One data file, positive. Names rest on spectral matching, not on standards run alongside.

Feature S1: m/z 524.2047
82.025	14
184.057	22	C6H11NNaO4+
226.064	22
239.055	20	C11H11O6+
247.083	13
304.102	36	C12H18NO8+
345.125	41	C12H22N2NaO8+
346.112	16
363.143	13
387.134	60
405.142	27
447.157	34	C16H28N2NaO11+
465.169	100
524.207	57	C18H35N3NaO13+ (precursor)
Which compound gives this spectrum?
C18H35N3NaO13+; most likely C18H35N3O13 as [M+Na]+. No structure assigned. Class: Organooxygen compounds. Another ion of the same compound would help confirm this. It comes off at 55 s.

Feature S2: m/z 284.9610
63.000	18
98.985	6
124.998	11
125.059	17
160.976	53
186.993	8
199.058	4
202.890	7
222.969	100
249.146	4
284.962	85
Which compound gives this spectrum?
C6H12Cl3O4P, seen as [M+H]+. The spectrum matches Tris(2-chloroethyl) phosphate, O=P(OCCCl)(OCCCl)OCCCl (MSI level 2). Class: Organic phosphoric acids and derivatives. It comes off at 319 s.

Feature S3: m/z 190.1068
85.065	19	C5H9O+
109.066	5
113.060	9	C6H9O2+
127.075	100	C7H11O2+
137.060	4
155.071	51	C8H11O3+
173.081	37	C8H13O4+
Which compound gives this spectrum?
Composition C8H16NO4+; not identified further. It comes off at 156 s.

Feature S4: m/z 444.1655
171.090	5	C11H11N2+
199.087	100	C12H11N2O+
228.075	37
426.155	35	C24H20N5O3+
444.167	9	C24H22N5O4+ (precursor)
Annotation?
C24H22N5O4+; most likely C24H21N5O4 as [M+H]+. No structure assigned. Class: Diazanaphthalenes. It comes off at 319 s.
Chance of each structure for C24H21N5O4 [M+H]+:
BRD-K35234321-001-01-9, CC1C(=O)N2c3ccccc3C3(O)CC4C(=O)NC(C)(c5nc6ccccc6c(=O)n54)N1C23 42%
Fumiquinazoline, CC1NC2N(C1=O)c1ccccc1C21CC2C(=O)NC(C)(O1)c1nc3ccccc3c(=O)n12 4%
other 54%

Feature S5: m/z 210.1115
41.037	27
43.018	25	C2H3O+
45.033	100	C2H5O+
69.034	27	C4H5O+
77.035	29
79.054	39	C6H7+
86.094	31
94.065	23	C6H8N+
96.082	41
107.073	38	C7H9N+•
110.059	21	C6H8NO+
124.076	28	C7H10NO+
136.076	39	C8H10NO+
164.105	22
Annotation?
Composition C11H16NO3+; not identified further. It comes off at 118 s.
Chance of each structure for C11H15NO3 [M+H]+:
p-Lactophenetide, CCOc1ccc(NC(=O)C(C)O)cc1 12%
other 88%

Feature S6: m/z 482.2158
83.012	25	C4H3O2+
136.075	32	C8H10NO+
147.078	28
156.094	44	C12H12+•
157.100	31	C12H13+
159.117	31
162.053	32
171.117	100	C13H15+
185.098	22
197.097	22
199.111	81	C14H15O+
224.119	22	C16H16O+•
227.105	50	C15H15O2+
237.126	36
What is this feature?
Composition C27H32NO7+; not identified further. It comes off at 312 s.

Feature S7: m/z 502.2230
69.033	7	C4H5O+
70.065	4	C4H8N+
72.044	100	C3H6NO+
80.049	4	C5H6N+
84.043	5	C4H6NO+
85.028	5	C4H5O2+
96.044	45	C5H6NO+
98.059	6	C5H8NO+
109.027	4	C6H5O2+
126.055	20	C6H8NO2+
144.066	16	C6H10NO3+
162.076	78	C6H12NO4+
180.086	4	C6H14NO5+
306.120	6
What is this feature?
C18H36N3O13+; most likely C18H35N3O13 as [M+H]+. No structure assigned. Class: Organooxygen compounds. It comes off at 56 s.
Chance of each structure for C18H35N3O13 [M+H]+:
Glucosaminide, NC1C(OC2C(CO)OC(OC3C(CO)OC(O)C(N)C3O)C(N)C2O)OC(CO)C(O)C1O 11%
Chitintriose, NC(C=O)C(O)C(OC1OC(CO)C(OC2OC(CO)C(O)C(O)C2N)C(O)C1N)C(O)CO 7%
other 82%

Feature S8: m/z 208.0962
41.037	36	C3H5+
55.054	16	C4H7+
84.958	75
101.059	40	C5H9O2+
107.048	40	C7H7O+
108.045	60	C6H6NO+
122.059	21
125.985	42
133.076	33
140.034	65	C6H6NO3+
148.074	51
178.084	30
180.101	100	C10H14NO2+
208.095	37	C11H14NO3+ (precursor)
What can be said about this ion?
Composition C11H14NO3+; not identified further. It comes off at 174 s.

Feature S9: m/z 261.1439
100.075	100	C5H10NO+
102.055	3
142.086	10	C7H12NO2+
261.145	24	C11H21N2O5+ (precursor)
Identity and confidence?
C11H21N2O5+; most likely C11H20N2O5 as [M+H]+. No structure assigned. It comes off at 110 s.
Chance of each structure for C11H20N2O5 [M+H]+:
CC(=O)NCCCCC(=O)NC(C(=O)O)C(C)O (in silico) 21%
other 79%

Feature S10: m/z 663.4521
383.140	4	C22H24O4P+
495.263	20	C30H40O4P+
496.264	5
551.327	50	C34H48O4P+
552.324	4
607.388	100	C38H56O4P+
608.396	5
663.452	98	C42H64O4P+ (precursor)
Identity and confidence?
Tentative: Tris(2,4-di-tert-butylphenyl)phosphate (C42H63O4P, [M+H]+), CC(C)(C)c1ccc(OP(=O)(Oc2ccc(C(C)(C)C)cc2C(C)(C)C)Oc2ccc(C(C)(C)C)cc2C(C)(C)C)c(C(C)(C)C)c1, or a close isomer. Compound class: Organic acids and derivatives / Organic phosphoric acids and derivatives. It comes off at 664 s.

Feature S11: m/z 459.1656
185.105	16
199.125	6
213.101	81	C13H13N2O+
225.098	6	C9H13N4O3+
229.061	27
241.058	9
243.112	36	C14H15N2O2+
271.106	100	C15H15N2O3+
272.113	6
369.169	18	C23H21N4O+
397.165	37	C24H21N4O2+
431.167	17
441.155	12	C25H21N4O4+
459.164	35	C25H23N4O5+ (precursor)
Which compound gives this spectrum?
Composition C25H23N4O5+; not identified further. Class: Carboxylic acids and derivatives. It comes off at 309 s.
Chance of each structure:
CC(=O)c1nc2ccccc2c(=O)n1C1CC2(OC1=O)c1ccccc1N1C(=O)C(C)(C)NC12 as [M+H]+ 9%
CC(=O)c1nc2ccccc2c(=O)n1C(CC1(O)c2ccccc2N2C(=O)C(C)(C)NC21)C(=O)O as [M+H-H2O]+ 4%
other 87%

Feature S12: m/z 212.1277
40.969	4
45.033	5	C2H5O+
53.038	100	C4H5+
54.947	6
55.018	11	C3H3O+
81.033	78	C5H5O+
98.975	12
109.053	21	C6H7NO+•
167.062	4
Which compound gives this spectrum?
C11H18NO3+; most likely C11H17NO3 as [M+H]+. No structure assigned. It comes off at 115 s.
Chance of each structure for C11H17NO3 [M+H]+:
2-(furan-2-ylmethylamino)-4-methylpentanoic acid, CC(C)CC(NCc1ccco1)C(=O)O 21%
CCC(C)C(NCc1ccco1)C(=O)O 19%
other 60%

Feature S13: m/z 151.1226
43.054	100	C3H7+
55.055	4	C4H7+
66.019	21
68.982	80
71.085	4	C5H11+
77.038	5	C6H5+
81.045	37	C4H5N2+
94.062	8
96.080	9	C6H10N+
109.075	5
110.008	6
123.092	9	C7H11N2+
136.097	8
151.124	21	C9H15N2+ (precursor)
What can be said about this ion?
Composition C9H15N2+; not identified further. It comes off at 96 s.
Chance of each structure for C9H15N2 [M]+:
1-pentylpyrazin-1-ium, CCCCC[n+]1ccncc1 28%
1-pentylpyridazin-1-ium, CCCCC[n+]1ccccn1 19%
1-(3-methylbutyl)pyrazin-1-ium, CC(C)CC[n+]1ccncc1 13%
1-pentylpyrimidin-1-ium, CCCCC[n+]1cccnc1 10%
other 30%

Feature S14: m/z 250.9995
41.038	14	C3H5+
62.963	6
80.973	71
98.984	100
What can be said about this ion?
C6H14Cl2O4P+; most likely C6H13Cl2O4P as [M+H]+. No structure assigned. Class: Organic phosphoric acids and derivatives. It comes off at 383 s.
Chance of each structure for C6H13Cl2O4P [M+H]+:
Bis-(1-chloro-2-propyl) phosphate, CC(CCl)OP(=O)(O)OC(C)CCl 13%
bis(2-chloroethyl) ethyl phosphate, CCOP(=O)(OCCCl)OCCCl 6%
other 81%

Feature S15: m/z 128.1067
41.038	100	C3H5+
42.033	23	C2H4N+
43.017	22	C2H3O+
43.056	4
56.049	15	C3H6N+
58.064	32	C3H8N+
60.043	15
70.068	3
Which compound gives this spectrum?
Composition C7H14NO+; not identified further. It comes off at 803 s.
Chance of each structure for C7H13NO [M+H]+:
N-isopropylmethacrylamide, C=C(C)C(=O)NC(C)C 6%
N-(2-methylbut-3-en-2-yl)acetamide, C=CC(C)(C)NC(C)=O 3%
N-[(E)-pent-2-en-2-yl]acetamide, CCC=C(C)NC(C)=O 3%
other 88%

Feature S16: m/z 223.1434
43.018	10	C2H3O+
53.038	6	C4H5+
87.042	17
94.065	100	C6H8N+
96.081	17	C6H10N+
98.059	12	C5H8NO+
116.071	20	C5H10NO2+
120.080	41	C8H10N+
122.096	9	C8H12N+
124.076	35	C7H10NO+
142.085	11	C7H12NO2+
150.090	8	C9H12NO+
180.101	18	C10H14NO2+
223.142	6	C12H19N2O2+ (precursor)
Best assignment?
Composition C12H19N2O2+; not identified further. It comes off at 119 s.

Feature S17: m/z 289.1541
55.053	4
57.034	6	C3H5O+
77.039	22	C6H5+
79.054	10	C6H7+
84.081	3
84.958	4
85.027	3
91.053	3
95.060	4
103.053	22	C8H7+
105.070	100	C8H9+
Best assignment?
Composition C16H21N2O3+; not identified further. It comes off at 115 s.

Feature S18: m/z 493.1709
197.107	69	C13H13N2+
213.103	6
225.101	47	C14H13N2O+
270.099	3
371.150	100	C22H19N4O2+
372.154	5
416.147	22
475.162	11
493.170	59	C25H25N4O7+ (precursor)
What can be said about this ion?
C25H25N4O7+; most likely C25H24N4O7 as [M+H]+. No structure assigned. Class: Carboxylic acids and derivatives. It comes off at 308 s.
Chance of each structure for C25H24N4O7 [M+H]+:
CC(=O)OC1(CC(C(=O)O)n2cnc3ccccc3c2=O)c2ccccc2N2C(=O)C(C)(C)N(O)C21 (in silico) 15%
CC(=O)ON1C2N(C(=O)C1(C)C)c1ccccc1C2(O)CC(C(=O)O)n1cnc2ccccc2c1=O (in silico) 6%
other 79%

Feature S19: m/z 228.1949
43.054	14	C3H7+
69.068	15
81.070	76	C6H9+
83.085	56	C6H11+
93.069	16	C7H9+
95.085	50	C7H11+
97.101	20	C7H13+
105.070	16	C8H9+
109.101	72	C8H13+
121.101	23	C9H13+
168.962	18
175.148	100	C13H19+
193.158	58	C13H21O+
228.194	50	C13H26NO2+ (precursor)
Identity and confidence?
Composition C13H26NO2+; not identified further. It comes off at 322 s.

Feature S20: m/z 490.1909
61.028	30	C2H5O2+
85.028	20	C4H5O2+
120.081	86	C8H10N+
127.039	40	C6H7O3+
130.067	34
132.081	71	C9H10N+
161.069	29
166.085	33	C9H12NO2+
178.088	25
198.085	20
246.111	28	C14H16NO3+
264.122	100	C14H18NO4+
292.116	52
310.127	24	C15H20NO6+
What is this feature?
C21H32NO12+; most likely C21H31NO12 as [M+H]+. No structure assigned. It comes off at 87 s.
Chance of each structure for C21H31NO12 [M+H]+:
O=C(O)C(Cc1ccccc1)NCC1(O)OCC(O)C(OC2OC(CO)C(O)C(O)C2O)C1O 19%
O=C(O)C(Cc1ccccc1)NCC1(O)OC(CO)C(OC2OC(CO)C(O)C(O)C2O)C1O (in silico) 5%
other 76%

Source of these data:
Organism: Penicillium atrosanguineum
Instrument: 6545 Q-TOF LC/MS
Preparation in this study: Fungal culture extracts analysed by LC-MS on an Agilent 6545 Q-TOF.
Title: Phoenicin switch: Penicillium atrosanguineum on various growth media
